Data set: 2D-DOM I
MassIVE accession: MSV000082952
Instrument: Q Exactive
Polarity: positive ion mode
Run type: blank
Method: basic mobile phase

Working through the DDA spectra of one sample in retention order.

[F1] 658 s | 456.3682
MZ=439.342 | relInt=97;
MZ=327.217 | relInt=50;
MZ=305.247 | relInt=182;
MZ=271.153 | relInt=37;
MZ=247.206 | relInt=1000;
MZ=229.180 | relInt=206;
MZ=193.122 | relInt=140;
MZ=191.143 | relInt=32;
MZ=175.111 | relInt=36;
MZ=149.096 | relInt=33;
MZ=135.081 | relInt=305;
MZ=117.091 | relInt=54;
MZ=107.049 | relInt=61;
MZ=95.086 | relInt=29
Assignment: Composition C26H50NO5+; not identified further.
Peak formulas, by exact mass: 439.342 C26H47O5+ loss of NH3; 327.217 C18H31O5+ loss of C8H19N; 247.206 C17H27O+; 229.180 C13H25O3+; 193.122 C12H17O2+; 135.081 C9H11O+; 117.091 C6H13O2+; 107.049 C7H7O+

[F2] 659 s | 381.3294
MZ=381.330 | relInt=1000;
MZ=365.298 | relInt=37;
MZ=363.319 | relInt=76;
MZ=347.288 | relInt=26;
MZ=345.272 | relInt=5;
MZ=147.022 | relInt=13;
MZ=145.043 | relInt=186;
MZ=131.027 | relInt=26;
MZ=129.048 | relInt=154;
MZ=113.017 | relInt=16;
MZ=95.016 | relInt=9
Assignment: No confident match or formula.

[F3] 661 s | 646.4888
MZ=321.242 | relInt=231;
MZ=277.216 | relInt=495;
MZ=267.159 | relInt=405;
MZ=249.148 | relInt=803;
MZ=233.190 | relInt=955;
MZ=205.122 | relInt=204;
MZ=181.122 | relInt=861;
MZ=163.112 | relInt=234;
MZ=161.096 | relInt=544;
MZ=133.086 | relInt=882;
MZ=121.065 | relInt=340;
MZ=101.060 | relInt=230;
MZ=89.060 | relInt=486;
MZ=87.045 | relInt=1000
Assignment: C35H68NO9+; most likely C35H64O9 as [M+NH4]+. No structure assigned.
Peak formulas, by exact mass: 321.242 C20H33O3+; 277.216 C18H29O2+; 267.159 C15H23O4+; 249.148 C15H21O3+; 233.190 C16H25O+; 205.122 C13H17O2+; 181.122 C11H17O2+; 163.112 C11H15O+; 161.096 C11H13O+; 121.065 C8H9O+; 101.060 C5H9O2+; 87.045 C4H7O2+

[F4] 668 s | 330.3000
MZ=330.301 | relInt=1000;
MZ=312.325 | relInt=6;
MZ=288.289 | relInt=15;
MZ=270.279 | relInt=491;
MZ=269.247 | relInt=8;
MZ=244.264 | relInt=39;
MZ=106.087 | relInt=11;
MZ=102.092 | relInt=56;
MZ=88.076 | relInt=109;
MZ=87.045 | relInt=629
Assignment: Composition C19H40NO3+; not identified further.
Peak formulas, by exact mass: 330.301 precursor; 270.279 C17H36NO+ loss of C2H4O2; 244.264 C15H34NO+ loss of C4H6O2; 102.092 C5H12NO+; 88.076 C4H10NO+; 87.045 C4H7O2+
Candidates for C19H39NO3 [M+H]+, with the chance of each: CCCCCCCCCCCCCN(CCO)CCOC(C)=O (in silico) (0.14); not listed (0.86)

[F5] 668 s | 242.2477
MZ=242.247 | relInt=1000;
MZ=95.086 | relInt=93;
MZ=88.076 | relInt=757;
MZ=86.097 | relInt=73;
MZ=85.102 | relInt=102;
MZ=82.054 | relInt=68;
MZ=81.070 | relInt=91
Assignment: C15H32NO+; most likely C15H31NO as [M+H]+. No structure assigned.
Peak formulas, by exact mass: 242.247 precursor; 95.086 C7H11+ loss of C8H21NO; 88.076 C4H10NO+ loss of C11H22; 86.097 C5H12N+ loss of C10H20O; 85.102 C6H13+ loss of C9H19NO; 81.070 C6H9+ loss of C9H23NO

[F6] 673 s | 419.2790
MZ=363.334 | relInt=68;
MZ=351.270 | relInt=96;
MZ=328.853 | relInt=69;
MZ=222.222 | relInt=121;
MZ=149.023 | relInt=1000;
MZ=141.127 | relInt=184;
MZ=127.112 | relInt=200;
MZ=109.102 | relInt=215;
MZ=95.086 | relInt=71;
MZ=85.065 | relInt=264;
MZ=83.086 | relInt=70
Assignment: C25H39O5+; most likely C25H38O5 as [M+H]+. No structure assigned.
Peak formulas, by exact mass: 149.023 C8H5O3+; 141.127 C9H17O+; 127.112 C8H15O+; 109.102 C8H13+; 95.086 C7H11+; 85.065 C5H9O+; 83.086 C6H11+
Candidates for C25H38O5 [M+H]+, with the chance of each: 5-Alpha-Pregnane-3-Beta-Ol-Hemisuccinate, CC(=O)C1CCC2C3CCC4CC(OC(=O)CCC(=O)O)CCC4(C)C3CCC12C (0.30); CC(=O)OC1CCC2(C)C(CCC3C2CC(OC(C)=O)C2(C)C(C(C)=O)CCC32)C1 (0.06); CC(=O)OC1CCC2(C)C(C1)CC(OC(C)=O)C1C2CCC2(C)C(C(C)=O)CCC12 (0.04); not listed (0.60)

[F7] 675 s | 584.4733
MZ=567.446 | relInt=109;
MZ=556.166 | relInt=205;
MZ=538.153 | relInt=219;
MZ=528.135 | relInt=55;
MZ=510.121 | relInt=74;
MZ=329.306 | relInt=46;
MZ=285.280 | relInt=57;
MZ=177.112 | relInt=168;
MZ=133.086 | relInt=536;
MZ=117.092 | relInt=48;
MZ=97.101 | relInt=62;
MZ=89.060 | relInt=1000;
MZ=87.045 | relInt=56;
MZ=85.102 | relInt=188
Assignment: C30H66NO9+; most likely C30H62O9 as [M+NH4]+. No structure assigned. Class: Organooxygen compounds.
Peak formulas, by exact mass: 285.280 C18H37O2+; 177.112 C8H17O4+; 133.086 C6H13O3+; 117.092 C6H13O2+; 97.101 C7H13+; 89.060 C4H9O2+; 87.045 C4H7O2+; 85.102 C6H13+
Candidates for C30H62O9 [M+NH4]+, with the chance of each: CCCCCCCCCCCCCCOCCOCCOCCOCCOCCOCCOCCOCCO (0.43); not listed (0.57)

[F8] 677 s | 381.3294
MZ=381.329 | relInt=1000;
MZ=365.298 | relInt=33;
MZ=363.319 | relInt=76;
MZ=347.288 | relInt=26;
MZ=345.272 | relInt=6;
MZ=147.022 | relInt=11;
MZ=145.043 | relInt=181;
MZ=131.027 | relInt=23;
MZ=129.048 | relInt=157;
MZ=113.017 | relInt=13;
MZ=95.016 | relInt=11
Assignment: Unassigned.

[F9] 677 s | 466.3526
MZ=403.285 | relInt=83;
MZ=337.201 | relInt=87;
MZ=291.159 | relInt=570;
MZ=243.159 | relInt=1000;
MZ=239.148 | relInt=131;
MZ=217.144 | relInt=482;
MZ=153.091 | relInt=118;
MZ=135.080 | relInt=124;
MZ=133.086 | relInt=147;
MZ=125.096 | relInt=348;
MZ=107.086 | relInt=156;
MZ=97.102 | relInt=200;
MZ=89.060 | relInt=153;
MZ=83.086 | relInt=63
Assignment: C27H48NO5+; most likely C27H44O5 as [M+NH4]+. No structure assigned.
Peak formulas, by exact mass: 403.285 C25H39O4+ loss of C2H9NO; 337.201 C19H29O5+ loss of C8H19N; 243.159 C13H23O4+; 217.144 C11H21O4+; 153.091 C9H13O2+; 135.080 C9H11O+; 125.096 C8H13O+; 107.086 C8H11+; 97.102 C7H13+; 83.086 C6H11+
Candidates for C27H44O5 [M+NH4]+, with the chance of each: CCOC(=O)CCCCCCCC(=O)OCCOc1ccc(C(C)(C)CC(C)(C)C)cc1 (in silico) (0.10); not listed (0.90)

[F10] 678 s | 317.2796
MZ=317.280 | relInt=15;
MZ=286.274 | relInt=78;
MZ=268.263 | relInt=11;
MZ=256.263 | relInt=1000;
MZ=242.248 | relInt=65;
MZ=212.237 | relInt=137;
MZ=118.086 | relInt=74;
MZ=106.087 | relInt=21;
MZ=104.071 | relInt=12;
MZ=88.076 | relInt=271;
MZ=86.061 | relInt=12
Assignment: Composition C17H37N2O3+; not identified further.
Peak formulas, by exact mass: 317.280 precursor; 256.263 C16H34NO+ loss of CH3NO2; 242.248 C15H32NO+ loss of C2H5NO2; 212.237 C14H30N+ loss of C3H7NO3; 118.086 C5H12NO2+ loss of C12H25NO; 88.076 C4H10NO+

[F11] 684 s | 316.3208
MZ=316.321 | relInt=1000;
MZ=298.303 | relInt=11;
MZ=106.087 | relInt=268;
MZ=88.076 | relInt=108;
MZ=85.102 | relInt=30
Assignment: Composition C19H42NO2+; not identified further.
Peak formulas, by exact mass: 316.321 precursor; 85.102 C6H13+

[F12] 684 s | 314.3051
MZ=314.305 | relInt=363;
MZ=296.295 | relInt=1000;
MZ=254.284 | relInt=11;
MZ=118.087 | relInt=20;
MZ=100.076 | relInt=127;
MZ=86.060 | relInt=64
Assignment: C19H40NO2+; most likely C19H39NO2 as [M+H]+. No structure assigned.
Peak formulas, by exact mass: 314.305 precursor; 296.295 C19H38NO+ loss of H2O; 100.076 C5H10NO+; 86.060 C4H8NO+

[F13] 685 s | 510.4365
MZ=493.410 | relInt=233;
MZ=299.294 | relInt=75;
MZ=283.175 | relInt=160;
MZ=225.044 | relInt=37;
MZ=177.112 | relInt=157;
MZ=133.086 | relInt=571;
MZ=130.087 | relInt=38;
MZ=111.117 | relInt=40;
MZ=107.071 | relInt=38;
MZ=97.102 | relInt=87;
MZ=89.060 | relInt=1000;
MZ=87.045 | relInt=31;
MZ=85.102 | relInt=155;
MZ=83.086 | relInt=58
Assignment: C27H60NO7+; most likely C27H56O7 as [M+NH4]+. No structure assigned.
Peak formulas, by exact mass: 493.410 C27H57O7+ loss of NH3; 97.102 C7H13+; 85.102 C6H13+; 83.086 C6H11+
Candidates for C27H56O7 [M+NH4]+, with the chance of each: CCCCCCCCCCCCCCCOCCOCCOCCOCCOCCOCCO (0.50); not listed (0.50)

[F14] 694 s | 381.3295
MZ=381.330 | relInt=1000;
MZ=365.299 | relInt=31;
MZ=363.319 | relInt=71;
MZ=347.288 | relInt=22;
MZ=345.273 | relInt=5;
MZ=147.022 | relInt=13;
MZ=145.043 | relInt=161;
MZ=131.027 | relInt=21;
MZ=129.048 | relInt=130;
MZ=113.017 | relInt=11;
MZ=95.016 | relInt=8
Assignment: Not annotated.

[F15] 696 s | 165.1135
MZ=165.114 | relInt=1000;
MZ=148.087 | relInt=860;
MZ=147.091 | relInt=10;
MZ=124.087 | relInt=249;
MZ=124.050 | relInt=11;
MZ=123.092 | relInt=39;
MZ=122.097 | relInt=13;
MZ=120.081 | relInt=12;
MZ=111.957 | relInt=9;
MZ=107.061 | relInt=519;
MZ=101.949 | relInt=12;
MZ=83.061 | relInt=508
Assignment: Composition C8H13N4+; not identified further.
Peak formulas, by exact mass: 165.114 precursor; 148.087 C8H10N3+ loss of NH3; 124.087 C6H10N3+ loss of C2H3N; 123.092 C7H11N2+ loss of CH2N2; 107.061 C6H7N2+ loss of C2H6N2; 83.061 C4H7N2+ loss of C4H6N2

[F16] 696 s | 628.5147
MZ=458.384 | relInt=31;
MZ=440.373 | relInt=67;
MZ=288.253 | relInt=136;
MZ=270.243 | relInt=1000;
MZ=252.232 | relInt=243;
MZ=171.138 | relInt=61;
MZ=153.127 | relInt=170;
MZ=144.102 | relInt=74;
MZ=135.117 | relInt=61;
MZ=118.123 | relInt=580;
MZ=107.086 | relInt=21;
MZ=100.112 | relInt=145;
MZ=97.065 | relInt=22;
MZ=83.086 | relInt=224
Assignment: Composition C36H70NO7+; not identified further. Class: Fatty Acyls.
Peak formulas, by exact mass: 288.253 C16H34NO3+; 270.243 C16H32NO2+; 252.232 C16H30NO+; 171.138 C10H19O2+; 153.127 C10H17O+; 144.102 C7H14NO2+; 135.117 C10H15+; 118.123 C6H16NO+; 100.112 C6H14N+; 83.086 C6H11+

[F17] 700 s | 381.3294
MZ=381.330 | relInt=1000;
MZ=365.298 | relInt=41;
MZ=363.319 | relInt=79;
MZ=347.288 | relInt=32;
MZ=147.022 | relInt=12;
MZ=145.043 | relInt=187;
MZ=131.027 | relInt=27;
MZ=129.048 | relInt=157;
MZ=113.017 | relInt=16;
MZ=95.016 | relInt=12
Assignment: Not annotated.

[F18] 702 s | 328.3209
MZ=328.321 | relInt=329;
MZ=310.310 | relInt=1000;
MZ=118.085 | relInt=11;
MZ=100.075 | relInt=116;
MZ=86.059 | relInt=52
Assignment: C20H42NO2+; most likely C20H41NO2 as [M+H]+. No structure assigned.
Peak formulas, by exact mass: 328.321 precursor; 310.310 C20H40NO+ loss of H2O

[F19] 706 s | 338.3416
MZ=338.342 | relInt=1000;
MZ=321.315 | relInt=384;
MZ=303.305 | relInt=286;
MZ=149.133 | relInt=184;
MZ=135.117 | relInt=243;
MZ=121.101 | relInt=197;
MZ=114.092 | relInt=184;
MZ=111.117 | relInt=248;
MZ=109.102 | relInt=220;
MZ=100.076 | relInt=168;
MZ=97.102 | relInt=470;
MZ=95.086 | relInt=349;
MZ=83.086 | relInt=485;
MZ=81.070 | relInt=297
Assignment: Composition C22H44NO+; not identified further. Class: Fatty Acyls. May be an in-source fragment.
Peak formulas, by exact mass: 338.342 precursor; 321.315 C22H41O+ loss of NH3; 303.305 C22H39+ loss of H2O + NH3; 149.133 C11H17+ loss of C11H27NO; 135.117 C10H15+; 121.101 C9H13+; 114.092 C6H12NO+; 111.117 C8H15+; 109.102 C8H13+; 100.076 C5H10NO+; 97.102 C7H13+; 95.086 C7H11+; 83.086 C6H11+; 81.070 C6H9+

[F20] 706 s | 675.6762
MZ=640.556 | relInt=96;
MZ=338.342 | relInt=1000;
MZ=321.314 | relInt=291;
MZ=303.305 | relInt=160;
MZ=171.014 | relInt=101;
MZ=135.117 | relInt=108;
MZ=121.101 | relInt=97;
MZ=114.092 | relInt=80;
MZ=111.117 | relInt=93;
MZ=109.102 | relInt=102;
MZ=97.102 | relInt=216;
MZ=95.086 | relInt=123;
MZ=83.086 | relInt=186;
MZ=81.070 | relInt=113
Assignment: Composition C44H87N2O2+; not identified further. Class: Fatty Acyls.
Peak formulas, by exact mass: 338.342 C22H44NO+; 303.305 C22H39+; 135.117 C10H15+; 121.101 C9H13+; 114.092 C6H12NO+; 111.117 C8H15+; 109.102 C8H13+; 97.102 C7H13+; 95.086 C7H11+; 83.086 C6H11+; 81.070 C6H9+

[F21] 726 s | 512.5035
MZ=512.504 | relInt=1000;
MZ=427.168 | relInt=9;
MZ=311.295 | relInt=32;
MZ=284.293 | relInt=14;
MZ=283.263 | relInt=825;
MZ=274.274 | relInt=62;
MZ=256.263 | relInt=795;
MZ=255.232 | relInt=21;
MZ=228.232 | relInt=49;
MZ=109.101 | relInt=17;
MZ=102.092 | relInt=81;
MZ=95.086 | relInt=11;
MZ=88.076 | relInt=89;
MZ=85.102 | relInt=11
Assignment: Composition C32H66NO3+; not identified further.
Peak formulas, by exact mass: 512.504 precursor; 283.263 C18H35O2+; 274.274 C16H36NO2+; 256.263 C16H34NO+; 102.092 C5H12NO+; 88.076 C4H10NO+

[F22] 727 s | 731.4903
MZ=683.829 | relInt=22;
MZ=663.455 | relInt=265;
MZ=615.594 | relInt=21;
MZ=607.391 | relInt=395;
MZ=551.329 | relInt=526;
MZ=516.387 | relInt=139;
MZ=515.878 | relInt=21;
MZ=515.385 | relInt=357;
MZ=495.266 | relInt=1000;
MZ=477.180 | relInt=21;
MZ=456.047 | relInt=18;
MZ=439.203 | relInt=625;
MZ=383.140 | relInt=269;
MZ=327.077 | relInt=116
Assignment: No annotation.

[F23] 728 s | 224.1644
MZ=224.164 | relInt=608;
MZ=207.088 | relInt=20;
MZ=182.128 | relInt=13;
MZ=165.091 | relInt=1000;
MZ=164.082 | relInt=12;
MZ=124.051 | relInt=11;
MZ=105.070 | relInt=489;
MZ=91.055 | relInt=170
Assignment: Composition C13H22NO2+; not identified further.
Peak formulas, by exact mass: 224.164 precursor; 165.091 C10H13O2+ loss of C3H9N; 105.070 C8H9+ loss of C5H13NO2; 91.055 C7H7+ loss of C6H15NO2

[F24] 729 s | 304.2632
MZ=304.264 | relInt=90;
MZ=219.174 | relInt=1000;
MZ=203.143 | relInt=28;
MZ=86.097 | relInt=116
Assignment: C20H34NO+; most likely C20H33NO as [M+H]+. No structure assigned.
Peak formulas, by exact mass: 304.264 precursor; 219.174 C15H23O+ loss of C5H11N; 86.097 C5H12N+
Candidates for C20H33NO [M+H]+, with the chance of each: 2,6-ditert-butyl-4-(piperidin-1-ylmethyl)phenol, CC(C)(C)c1cc(CN2CCCCC2)cc(C(C)(C)C)c1O (0.39); 2,6-ditert-butyl-4-[(cyclopentylamino)methyl]phenol, CC(C)(C)c1cc(CNC2CCCC2)cc(C(C)(C)C)c1O (0.04); not listed (0.57)

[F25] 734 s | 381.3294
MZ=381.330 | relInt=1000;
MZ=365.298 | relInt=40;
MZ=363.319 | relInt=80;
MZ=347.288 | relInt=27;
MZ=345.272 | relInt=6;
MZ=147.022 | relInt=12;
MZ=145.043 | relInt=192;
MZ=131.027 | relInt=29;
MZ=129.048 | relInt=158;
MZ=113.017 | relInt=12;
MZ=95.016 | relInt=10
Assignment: Not annotated.

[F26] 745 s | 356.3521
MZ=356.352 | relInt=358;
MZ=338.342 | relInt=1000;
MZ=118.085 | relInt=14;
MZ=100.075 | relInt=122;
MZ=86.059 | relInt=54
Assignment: C22H46NO2+; most likely C22H45NO2 as [M+H]+. No structure assigned.
Peak formulas, by exact mass: 356.352 precursor; 338.342 C22H44NO+ loss of H2O; 86.059 C4H8NO+

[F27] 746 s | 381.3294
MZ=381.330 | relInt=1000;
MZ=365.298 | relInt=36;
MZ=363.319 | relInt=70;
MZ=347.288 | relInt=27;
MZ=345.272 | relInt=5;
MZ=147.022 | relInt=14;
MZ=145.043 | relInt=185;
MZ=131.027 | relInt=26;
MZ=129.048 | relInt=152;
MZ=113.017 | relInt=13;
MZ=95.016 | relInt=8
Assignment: No confident match or formula.

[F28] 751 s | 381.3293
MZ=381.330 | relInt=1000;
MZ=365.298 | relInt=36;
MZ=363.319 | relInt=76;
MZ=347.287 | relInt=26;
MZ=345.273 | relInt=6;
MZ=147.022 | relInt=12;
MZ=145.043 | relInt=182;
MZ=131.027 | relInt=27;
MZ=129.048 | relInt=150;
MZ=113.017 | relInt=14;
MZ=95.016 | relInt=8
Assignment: No annotation.

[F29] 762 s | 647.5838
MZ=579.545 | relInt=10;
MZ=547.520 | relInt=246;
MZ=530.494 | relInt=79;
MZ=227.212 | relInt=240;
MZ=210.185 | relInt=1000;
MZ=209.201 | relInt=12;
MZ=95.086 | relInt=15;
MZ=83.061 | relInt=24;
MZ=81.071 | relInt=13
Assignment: No annotation.

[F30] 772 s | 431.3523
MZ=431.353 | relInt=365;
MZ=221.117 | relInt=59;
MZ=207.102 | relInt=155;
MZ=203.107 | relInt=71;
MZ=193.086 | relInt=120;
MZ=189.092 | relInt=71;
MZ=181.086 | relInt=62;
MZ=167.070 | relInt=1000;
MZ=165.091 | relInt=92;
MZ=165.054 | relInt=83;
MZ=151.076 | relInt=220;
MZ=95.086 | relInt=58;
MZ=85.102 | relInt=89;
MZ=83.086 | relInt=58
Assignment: Composition C28H47O3+; not identified further.
Peak formulas, by exact mass: 431.353 precursor; 207.102 C12H15O3+; 203.107 C13H15O2+; 193.086 C11H13O3+; 189.092 C12H13O2+; 181.086 C10H13O3+; 167.070 C9H11O3+; 165.091 C10H13O2+; 165.054 C9H9O3+; 151.076 C9H11O2+; 95.086 C7H11+; 85.102 C6H13+; 83.086 C6H11+

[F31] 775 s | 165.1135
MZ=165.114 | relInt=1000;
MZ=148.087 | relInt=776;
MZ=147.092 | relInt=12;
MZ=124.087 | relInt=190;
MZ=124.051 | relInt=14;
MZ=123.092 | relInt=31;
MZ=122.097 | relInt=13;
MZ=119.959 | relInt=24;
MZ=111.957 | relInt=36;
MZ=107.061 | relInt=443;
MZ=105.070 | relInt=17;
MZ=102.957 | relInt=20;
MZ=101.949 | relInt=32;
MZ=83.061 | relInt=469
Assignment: Composition C8H13N4+; not identified further.
Peak formulas, by exact mass: 165.114 precursor; 148.087 C8H10N3+ loss of NH3; 124.087 C6H10N3+ loss of C2H3N; 107.061 C6H7N2+ loss of C2H6N2; 83.061 C4H7N2+ loss of C4H6N2

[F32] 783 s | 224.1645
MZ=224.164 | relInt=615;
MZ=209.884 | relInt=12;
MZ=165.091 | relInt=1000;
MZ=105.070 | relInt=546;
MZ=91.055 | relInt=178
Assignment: Composition C13H22NO2+; not identified further.
Peak formulas, by exact mass: 224.164 precursor; 165.091 C10H13O2+ loss of C3H9N; 105.070 C8H9+ loss of C5H13NO2; 91.055 C7H7+ loss of C6H15NO2

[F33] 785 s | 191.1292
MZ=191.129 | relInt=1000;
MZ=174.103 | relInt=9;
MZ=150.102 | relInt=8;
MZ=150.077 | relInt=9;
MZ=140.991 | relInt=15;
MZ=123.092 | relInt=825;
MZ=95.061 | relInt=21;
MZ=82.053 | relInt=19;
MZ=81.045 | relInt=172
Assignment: Composition C10H15N4+; not identified further. Class: Azoles.
Peak formulas, by exact mass: 191.129 precursor; 123.092 C7H11N2+ loss of C3H4N2; 81.045 C4H5N2+ loss of C6H10N2
